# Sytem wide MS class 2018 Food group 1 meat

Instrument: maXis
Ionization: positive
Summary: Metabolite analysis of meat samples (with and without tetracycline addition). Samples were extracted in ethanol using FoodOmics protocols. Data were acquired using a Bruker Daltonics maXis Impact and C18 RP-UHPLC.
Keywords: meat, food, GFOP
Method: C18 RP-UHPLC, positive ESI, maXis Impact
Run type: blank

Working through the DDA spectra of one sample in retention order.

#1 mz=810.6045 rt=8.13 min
86.0970 6 C5H12N+
184.0724 100
185.0765 8
207.9960 7
235.0829 10 C12H13NO4+•
629.5531 6
694.5014 7
754.5823 5
810.6006 11 C46H85NO8P+ (precursor)
Call: phosphatidylcholine; PC 38:4; C46H84NO8P; [M+H]+. Sum composition; the individual chains are not resolved.

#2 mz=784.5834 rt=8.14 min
146.9819 21
184.0734 100
577.5200 4 C37H69O4+
599.5020 8 C39H67O4+
600.4930 5
603.5396 5
723.4981 10
724.5024 4
731.4901 4
782.5652 21
784.5759 6
Call: Ion C44H83NO8P+, likely [M+H]+ of C44H82NO8P; structure open. Likely class: Glycerophospholipids. (p = 0.97)

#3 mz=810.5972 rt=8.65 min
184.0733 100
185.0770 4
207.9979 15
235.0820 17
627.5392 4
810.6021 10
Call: [M+H]+ of PC 38:4, C46H84NO8P (rule-based lipid annotation).

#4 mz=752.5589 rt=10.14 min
120.9671 4
164.0073 10
184.0739 100
185.0733 4
367.3235 4
570.5201 5 C36H69NNaO2+
709.5139 17 C39H75NaO7P+
710.5128 6 C38H74NNaO7P+
752.5563 24 C41H80NNaO7P+ (precursor)
Call: Composition C41H80NNaO7P+; not identified further. Likely class: Glycerophospholipids. Another ion of the same compound would help confirm this. (p = 0.92)
